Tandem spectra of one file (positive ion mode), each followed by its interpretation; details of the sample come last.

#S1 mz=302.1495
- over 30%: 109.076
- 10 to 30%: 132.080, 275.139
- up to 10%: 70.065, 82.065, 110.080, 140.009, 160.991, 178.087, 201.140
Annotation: Likely formula C16H19N3O3 ([M+H]+, ion C16H20N3O3+). Likely class: Carboxylic acids and derivatives. (p = 0.97). RT = 240 s.
Peak formulas, by exact mass: 70.065 C4H8N+; 82.065 C5H8N+; 109.076 C6H9N2+; 132.080 C9H10N+; 275.139 C15H19N2O3+ (HCN lost)
Ranked candidates for C16H19N3O3 [M+H]+: N#CCN1CCCC1C(=O)NC(Cc1ccccc1)C(=O)O (in silico): 0.22; not listed: 0.78

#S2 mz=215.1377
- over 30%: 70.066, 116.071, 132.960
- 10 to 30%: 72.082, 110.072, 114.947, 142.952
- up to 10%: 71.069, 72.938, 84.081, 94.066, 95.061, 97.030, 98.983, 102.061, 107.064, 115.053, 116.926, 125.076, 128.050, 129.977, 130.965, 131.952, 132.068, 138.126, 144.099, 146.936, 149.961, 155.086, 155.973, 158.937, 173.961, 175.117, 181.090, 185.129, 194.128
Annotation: Likely formula C10H18N2O3 ([M+H]+, ion C10H19N2O3+). Likely class: Carboxylic acids and derivatives. (p = 0.91). RT = 37 s.
Peak formulas, by exact mass: 70.066 C4H8N+; 115.053 C9H7+; 116.071 C5H10NO2+ (C5H9NO lost)

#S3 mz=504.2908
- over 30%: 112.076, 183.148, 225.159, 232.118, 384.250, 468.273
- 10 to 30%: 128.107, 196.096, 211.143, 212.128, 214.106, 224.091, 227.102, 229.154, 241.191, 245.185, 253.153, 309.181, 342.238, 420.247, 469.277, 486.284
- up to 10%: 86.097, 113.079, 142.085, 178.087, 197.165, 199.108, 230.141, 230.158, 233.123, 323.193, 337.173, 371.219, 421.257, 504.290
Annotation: Likely formula C23H41N3O9 ([M+H]+, ion C23H42N3O9+). (p = 0.92). RT = 186 s.
Peak formulas, by exact mass: 86.097 C5H12N+; 112.076 C6H10NO+; 128.107 C7H14NO+; 142.085 C7H12NO2+; 183.148 C10H19N2O+; 196.096 C10H14NO3+; 197.165 C11H21N2O+; 199.108 C9H15N2O3+; 211.143 C11H19N2O2+; 212.128 C11H18NO3+; 214.106 C10H16NO4+; 224.091 C11H14NO4+; 225.159 C12H21N2O2+; 227.102 C10H15N2O4+; 229.154 C11H21N2O3+; 232.118 C10H18NO5+; 241.191 C13H25N2O2+; 245.185 C12H25N2O3+; 253.153 C13H21N2O3+; 309.181 C16H25N2O4+; 342.238 C17H32N3O4+; 384.250 C19H34N3O5+; 420.247 C22H34N3O5+ (CH8O4 lost); 504.290 C23H42N3O9+ (precursor)

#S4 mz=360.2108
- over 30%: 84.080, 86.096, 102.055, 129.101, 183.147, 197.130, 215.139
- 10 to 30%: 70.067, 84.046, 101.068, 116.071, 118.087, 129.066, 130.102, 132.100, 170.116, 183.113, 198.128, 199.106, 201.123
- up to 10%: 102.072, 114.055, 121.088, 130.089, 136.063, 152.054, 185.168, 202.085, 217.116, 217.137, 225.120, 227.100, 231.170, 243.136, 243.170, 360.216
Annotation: Likely formula C16H29N3O6 ([M+H]+, ion C16H30N3O6+). (p = 0.96). RT = 110 s.
Peak formulas, by exact mass: 84.080 C5H10N+; 86.096 C5H12N+; 102.055 C4H8NO2+; 114.055 C5H8NO2+; 116.071 C5H10NO2+; 129.066 C5H9N2O2+; 129.101 C6H13N2O+; 152.054 C4H10NO5+; 170.116 C9H16NO2+; 183.113 C9H15N2O2+; 198.128 C14H16N+; 199.106 C9H15N2O3+; 201.123 C9H17N2O3+; 215.139 C10H19N2O3+; 231.170 C11H23N2O3+; 243.170 C12H23N2O3+; 360.216 C16H30N3O6+ (precursor)

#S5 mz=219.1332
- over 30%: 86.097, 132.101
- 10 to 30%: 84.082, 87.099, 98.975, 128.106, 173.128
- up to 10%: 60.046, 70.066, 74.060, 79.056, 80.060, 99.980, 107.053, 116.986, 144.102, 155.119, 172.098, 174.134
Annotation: Likely formula C9H18N2O4 ([M+H]+, ion C9H19N2O4+). Likely class: Carboxylic acids and derivatives. (p = 0.95). RT = 33 s.
Peak formulas, by exact mass: 74.060 C3H8NO+; 86.097 C5H12N+; 128.106 C7H14NO+ (C2H5NO3 lost); 132.101 C6H14NO2+ (C3H5NO2 lost); 173.128 C8H17N2O2+ (CH2O2 lost)
Ranked candidates for C9H18N2O4 [M+H]+: Serylleucine, CC(C)CC(NC(=O)C(N)CO)C(=O)O: 0.30; Ser-Ile, CCC(C)C(NC(=O)C(N)CO)C(=O)O: 0.06; not listed: 0.64

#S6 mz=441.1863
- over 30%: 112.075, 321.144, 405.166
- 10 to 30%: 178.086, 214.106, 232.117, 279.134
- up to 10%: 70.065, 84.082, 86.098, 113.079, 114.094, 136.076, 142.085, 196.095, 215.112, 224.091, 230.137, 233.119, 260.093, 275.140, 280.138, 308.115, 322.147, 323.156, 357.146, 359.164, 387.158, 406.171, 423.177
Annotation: Likely formula C20H28N2O9 ([M+H]+, ion C20H29N2O9+). Likely class: Carboxylic acids and derivatives. (p = 0.98). RT = 131 s.
Peak formulas, by exact mass: 70.065 C4H8N+; 112.075 C6H10NO+; 136.076 C8H10NO+; 142.085 C7H12NO2+; 178.086 C10H12NO2+; 214.106 C10H16NO4+; 224.091 C11H14NO4+; 232.117 C10H18NO5+; 279.134 C14H19N2O4+; 321.144 C16H21N2O5+; 405.166 C20H25N2O7+ (2 H2O lost)
Ranked candidates for C20H28N2O9 [M+H]+: O=C(O)C(Cc1ccc(O)cc1)NC(=O)C1CCCN1CC1(O)OC(CO)C(O)C1O (in silico): 0.08; O=C(O)C(Cc1ccc(O)cc1)NC(=O)C1CCCN1CC(=O)C(O)C(O)C(O)CO (in silico): 0.04; not listed: 0.88

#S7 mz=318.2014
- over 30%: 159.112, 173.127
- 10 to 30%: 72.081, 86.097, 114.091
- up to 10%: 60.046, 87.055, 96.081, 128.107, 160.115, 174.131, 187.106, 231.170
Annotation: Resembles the [M+H]+ spectrum of Ser-Ile (CCC(C)C(NC(=O)C(N)CO)C(=O)O, m/z 219.1339); the precursor differs by +C5H9NO. 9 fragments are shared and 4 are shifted. That gives C14H27N3O5 ([M+H]+). The formula is firmer than the structure. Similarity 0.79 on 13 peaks. RT = 125 s.
Peak formulas, by exact mass: 72.081 C4H10N+; 86.097 C5H12N+; 87.055 C3H7N2O+; 128.107 C7H14NO+; 159.112 C7H15N2O2+; 173.127 C8H17N2O2+; 187.106 C8H15N2O3+; 231.170 C11H23N2O3+ (C3H5NO2 lost)

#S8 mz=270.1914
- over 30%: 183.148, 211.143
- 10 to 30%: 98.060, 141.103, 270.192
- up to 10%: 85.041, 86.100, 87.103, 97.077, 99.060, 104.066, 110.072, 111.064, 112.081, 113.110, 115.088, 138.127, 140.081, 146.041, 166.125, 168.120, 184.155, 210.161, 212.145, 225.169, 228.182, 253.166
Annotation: Likely formula C12H23N5O2 ([M+H]+, ion C12H24N5O2+). (p = 0.95). RT = 59 s.
Peak formulas, by exact mass: 98.060 C5H8NO+; 183.148 C10H19N2O+ (C2H5N3O lost); 211.143 C11H19N2O2+ (CH5N3 lost); 253.166 C12H21N4O2+ (NH3 lost); 270.192 C12H24N5O2+ (precursor)
Ranked candidates for C12H23N5O2 [M+H]+: cyclo(L-Leu-Arg), CC(C)CC1NC(=O)C(CCCNC(=N)N)NC1=O: 0.44; CCC(C)C1NC(=O)C(CCCNC(=N)N)NC1=O (in silico): 0.07; not listed: 0.49

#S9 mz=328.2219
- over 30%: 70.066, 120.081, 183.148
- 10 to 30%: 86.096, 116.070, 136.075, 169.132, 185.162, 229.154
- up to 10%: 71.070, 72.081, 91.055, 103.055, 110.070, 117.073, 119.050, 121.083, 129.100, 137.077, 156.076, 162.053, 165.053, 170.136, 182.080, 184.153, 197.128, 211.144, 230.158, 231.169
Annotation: Likely formula C16H29N3O4 ([M+H]+, ion C16H30N3O4+). (p = 0.99). RT = 127 s.
Peak formulas, by exact mass: 70.066 C4H8N+; 72.081 C4H10N+; 86.096 C5H12N+; 116.070 C5H10NO2+; 120.081 C8H10N+; 136.075 C8H10NO+; 165.053 C9H9O3+; 169.132 C9H17N2O+; 182.080 C9H12NO3+; 183.148 C10H19N2O+; 211.144 C11H19N2O2+; 229.154 C11H21N2O3+ (C5H9NO lost); 231.169 C11H23N2O3+ (C5H7NO lost)

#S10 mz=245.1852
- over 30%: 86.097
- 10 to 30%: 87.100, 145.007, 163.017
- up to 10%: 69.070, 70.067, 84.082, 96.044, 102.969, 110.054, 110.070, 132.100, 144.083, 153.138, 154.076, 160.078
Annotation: Likely formula C12H24N2O3 ([M+H]+, ion C12H25N2O3+). (p = 0.95). RT = 117 s.
Peak formulas, by exact mass: 69.070 C5H9+; 86.097 C5H12N+
Ranked candidates for C12H24N2O3 [M+H]+: Leucylleucine, CC(C)CC(N)C(=O)NC(CC(C)C)C(=O)O: 0.07; H-Leu-Ile-OH, CCC(C)C(NC(=O)C(N)CC(C)C)C(=O)O: 0.07; H-Ile-Leu-OH, CCC(C)C(N)C(=O)NC(CC(C)C)C(=O)O: 0.04; not listed: 0.82

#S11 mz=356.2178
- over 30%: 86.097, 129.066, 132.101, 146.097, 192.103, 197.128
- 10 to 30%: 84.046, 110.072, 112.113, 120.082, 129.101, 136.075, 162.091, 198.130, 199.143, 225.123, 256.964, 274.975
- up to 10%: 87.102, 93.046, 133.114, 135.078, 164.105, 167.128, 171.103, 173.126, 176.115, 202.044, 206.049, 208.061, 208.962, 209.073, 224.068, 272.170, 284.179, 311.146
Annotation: Likely formula C17H29N3O5 ([M+H]+, ion C17H30N3O5+). (p = 0.91). RT = 196 s.
Peak formulas, by exact mass: 86.097 C5H12N+; 129.066 C5H9N2O2+; 129.101 C6H13N2O+; 132.101 C6H14NO2+; 136.075 C8H10NO+; 146.097 C10H12N+; 162.091 C10H12NO+; 197.128 C10H17N2O2+; 199.143 C10H19N2O2+; 202.044 C6H8N3O5+; 225.123 C11H17N2O3+
Ranked candidates for C17H29N3O5 [M+H]+: CCC(C)C(NC(=O)C(NC(=O)C1CCC(=O)N1)C(C)CC)C(=O)O (in silico): 0.07; CCC(C)C(NC(=O)C1CCC(=O)N1)C(=O)NC(CC(C)C)C(=O)O (in silico): 0.04; CCC(C)C(NC(=O)C(CC(C)C)NC(=O)C1CCC(=O)N1)C(=O)O (in silico): 0.04; not listed: 0.85

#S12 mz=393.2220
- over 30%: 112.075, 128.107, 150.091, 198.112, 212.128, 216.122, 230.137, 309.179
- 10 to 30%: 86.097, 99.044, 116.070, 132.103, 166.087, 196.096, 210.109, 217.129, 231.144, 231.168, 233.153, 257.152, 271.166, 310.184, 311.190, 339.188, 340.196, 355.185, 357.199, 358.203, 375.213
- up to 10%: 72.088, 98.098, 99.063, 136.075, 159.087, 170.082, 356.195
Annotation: Likely formula C17H32N2O8 ([M+H]+, ion C17H33N2O8+). Likely class: Carboxylic acids and derivatives. (p = 0.92). RT = 95 s.
Peak formulas, by exact mass: 86.097 C5H12N+; 99.044 C5H7O2+; 112.075 C6H10NO+; 116.070 C5H10NO2+; 128.107 C7H14NO+; 136.075 C8H10NO+; 150.091 C9H12NO+; 166.087 C9H12NO2+; 196.096 C10H14NO3+; 198.112 C10H16NO3+; 212.128 C11H18NO3+; 216.122 C10H18NO4+; 230.137 C11H20NO4+; 231.168 C11H23N2O3+; 233.153 C15H21O2+; 271.166 C13H23N2O4+; 309.179 C16H25N2O4+ (CH8O4 lost); 340.196 C14H30NO8+ (C3H3N lost); 357.199 C17H29N2O6+ (2 H2O lost); 375.213 C17H31N2O7+ (H2O lost)

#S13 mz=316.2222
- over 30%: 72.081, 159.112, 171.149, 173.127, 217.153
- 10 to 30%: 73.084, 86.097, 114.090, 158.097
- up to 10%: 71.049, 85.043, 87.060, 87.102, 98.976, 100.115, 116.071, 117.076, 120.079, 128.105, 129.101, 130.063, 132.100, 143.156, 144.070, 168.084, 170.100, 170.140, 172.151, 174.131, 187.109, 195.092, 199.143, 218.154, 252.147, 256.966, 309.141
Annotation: Likely formula C15H29N3O4 ([M+H]+, ion C15H30N3O4+). (p = 0.93). RT = 109 s.
Peak formulas, by exact mass: 71.049 C4H7O+; 72.081 C4H10N+; 86.097 C5H12N+; 114.090 C6H12NO+; 116.071 C5H10NO2+; 120.079 C8H10N+; 128.105 C7H14NO+; 158.097 C11H12N+; 159.112 C7H15N2O2+; 171.149 C9H19N2O+; 173.127 C8H17N2O2+; 199.143 C10H19N2O2+; 217.153 C10H21N2O3+ (C5H9NO lost)
Ranked candidates for C15H29N3O4 [M+H]+: CC(C)C(N)C(=O)NC(C(=O)NC(C(=O)O)C(C)C)C(C)C: 0.23; not listed: 0.77

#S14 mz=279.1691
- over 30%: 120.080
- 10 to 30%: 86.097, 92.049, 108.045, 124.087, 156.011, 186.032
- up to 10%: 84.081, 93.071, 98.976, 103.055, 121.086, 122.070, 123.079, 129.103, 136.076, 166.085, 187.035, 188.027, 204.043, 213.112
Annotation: Likely formula C15H22N2O3 ([M+H]+, ion C15H23N2O3+). Likely class: Carboxylic acids and derivatives. (p = 0.98). RT = 144 s.
Peak formulas, by exact mass: 86.097 C5H12N+; 92.049 C6H6N+; 103.055 C8H7+; 108.045 C6H6NO+; 120.080 C8H10N+
Ranked candidates for C15H22N2O3 [M+H]+: H-Phe-Leu-OH, CC(C)CC(NC(=O)C(N)Cc1ccccc1)C(=O)O: 0.06; Phenylalanylisoleucine, CCC(C)C(NC(=O)C(N)Cc1ccccc1)C(=O)O: 0.04; not listed: 0.90

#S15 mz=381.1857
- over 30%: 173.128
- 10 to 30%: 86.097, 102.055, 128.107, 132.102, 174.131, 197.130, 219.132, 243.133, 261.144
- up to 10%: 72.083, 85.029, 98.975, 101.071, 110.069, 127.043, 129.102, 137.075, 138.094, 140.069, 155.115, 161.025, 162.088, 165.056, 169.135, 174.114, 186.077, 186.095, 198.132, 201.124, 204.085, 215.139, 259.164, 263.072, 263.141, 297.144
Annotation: Likely formula C15H28N2O9 ([M+H]+, ion C15H29N2O9+). Likely class: Carboxylic acids and derivatives. (p = 0.95). RT = 90 s.
Peak formulas, by exact mass: 86.097 C5H12N+; 101.071 C4H9N2O+; 102.055 C4H8NO2+; 128.107 C7H14NO+; 129.102 C6H13N2O+; 132.102 C6H14NO2+; 173.128 C8H17N2O2+; 201.124 C9H17N2O3+; 204.085 C8H14NO5+; 215.139 C10H19N2O3+; 219.132 C9H19N2O4+; 243.133 C11H19N2O4+; 261.144 C11H21N2O5+; 297.144 C14H21N2O5+ (CH8O4 lost)

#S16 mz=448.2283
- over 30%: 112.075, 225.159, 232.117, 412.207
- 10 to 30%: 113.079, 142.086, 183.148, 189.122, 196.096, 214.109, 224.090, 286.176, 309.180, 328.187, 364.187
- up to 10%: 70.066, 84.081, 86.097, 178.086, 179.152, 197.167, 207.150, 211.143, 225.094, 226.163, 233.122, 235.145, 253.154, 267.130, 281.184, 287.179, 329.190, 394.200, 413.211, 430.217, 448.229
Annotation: Likely formula C19H33N3O9 ([M+H]+, ion C19H34N3O9+). (p = 0.97). RT = 155 s.
Peak formulas, by exact mass: 70.066 C4H8N+; 84.081 C5H10N+; 112.075 C6H10NO+; 142.086 C7H12NO2+; 178.086 C10H12NO2+; 179.152 C11H19N2+; 183.148 C10H19N2O+; 189.122 C8H17N2O3+; 196.096 C10H14NO3+; 211.143 C11H19N2O2+; 214.109 C13H14N2O+•; 224.090 C11H14NO4+; 225.159 C12H21N2O2+; 232.117 C10H18NO5+; 235.145 C13H19N2O2+; 253.154 C13H21N2O3+; 281.184 C15H25N2O3+; 286.176 C13H24N3O4+; 309.180 C16H25N2O4+; 364.187 C18H26N3O5+ (CH8O4 lost); 412.207 C19H30N3O7+ (2 H2O lost); 430.217 C19H32N3O8+ (H2O lost); 448.229 C19H34N3O9+ (precursor)

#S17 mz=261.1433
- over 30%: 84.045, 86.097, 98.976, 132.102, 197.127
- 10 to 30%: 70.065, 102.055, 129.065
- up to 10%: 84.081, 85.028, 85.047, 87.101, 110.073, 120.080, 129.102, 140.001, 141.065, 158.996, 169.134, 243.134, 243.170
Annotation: Likely formula C11H20N2O5 ([M+H]+, ion C11H21N2O5+). (p = 0.97). RT = 36 s.
Peak formulas, by exact mass: 70.065 C4H8N+; 84.045 C4H6NO+; 85.028 C4H5O2+; 86.097 C5H12N+; 102.055 C4H8NO2+; 120.080 C8H10N+; 129.065 C5H9N2O2+; 132.102 C6H14NO2+; 141.065 C6H9N2O2+; 197.127 C10H17N2O2+ (CH2O2 + H2O lost); 243.134 C11H19N2O4+ (H2O lost)
Ranked candidates for C11H20N2O5 [M+H]+: Glu-Leu, CC(C)CC(NC(=O)C(N)CCC(=O)O)C(=O)O: 0.50; glutamylisoleucine, CCC(C)C(NC(=O)C(N)CCC(=O)O)C(=O)O: 0.04; not listed: 0.46

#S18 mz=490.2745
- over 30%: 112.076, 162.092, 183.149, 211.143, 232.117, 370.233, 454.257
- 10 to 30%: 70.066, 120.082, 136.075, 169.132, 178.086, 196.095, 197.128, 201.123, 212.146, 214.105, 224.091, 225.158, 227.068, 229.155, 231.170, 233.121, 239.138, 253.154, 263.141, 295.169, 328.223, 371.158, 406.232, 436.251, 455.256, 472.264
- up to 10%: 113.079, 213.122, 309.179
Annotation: Likely formula C22H39N3O9 ([M+H]+, ion C22H40N3O9+). Likely class: Carboxylic acids and derivatives. (p = 0.94). RT = 173 s.
Peak formulas, by exact mass: 112.076 C6H10NO+; 120.082 C8H10N+; 136.075 C8H10NO+; 169.132 C9H17N2O+; 178.086 C10H12NO2+; 183.149 C10H19N2O+; 196.095 C10H14NO3+; 197.128 C10H17N2O2+; 201.123 C9H17N2O3+; 211.143 C11H19N2O2+; 213.122 C10H17N2O3+; 214.105 C10H16NO4+; 224.091 C11H14NO4+; 225.158 C12H21N2O2+; 227.068 C12H9N3O2+•; 229.155 C11H21N2O3+; 231.170 C11H23N2O3+; 232.117 C10H18NO5+; 239.138 C12H19N2O3+; 253.154 C13H21N2O3+; 263.141 C19H19O+; 295.169 C20H23O2+; 309.179 C16H25N2O4+; 328.223 C16H30N3O4+; 370.233 C18H32N3O5+; 371.158 C17H25NO8+•; 406.232 C21H32N3O5+ (CH8O4 lost); 436.251 C20H38NO9+ (C2H2N2 lost); 472.264 C22H38N3O8+ (H2O lost)
Ranked candidates for C22H39N3O9 [M+H]+: CC(C)CC(NC(=O)C1CCCN1CC(=O)C(O)C(O)C(O)CO)C(=O)NC(C(=O)O)C(C)C (in silico): 0.06; CCC(C)C(NC(=O)C1CCCN1CC(=O)C(O)C(O)C(O)CO)C(=O)NC(C(=O)O)C(C)C (in silico): 0.03; CCC(C)C(NC(=O)C(NC(=O)C1CCCN1CC(=O)C(O)C(O)C(O)CO)C(C)C)C(=O)O (in silico): 0.03; not listed: 0.88

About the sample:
MS platform: impact
Study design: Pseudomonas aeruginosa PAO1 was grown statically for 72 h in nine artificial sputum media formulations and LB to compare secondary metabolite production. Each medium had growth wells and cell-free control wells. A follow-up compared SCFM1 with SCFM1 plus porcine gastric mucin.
Time: 72 h
Run type: medium control
Medium: Cordwell artificial sputum medium
Setting: static 24-well plate, 37 C
Title: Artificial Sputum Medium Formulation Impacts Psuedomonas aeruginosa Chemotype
Keywords: artificial sputum medium, ASM, Biofilm
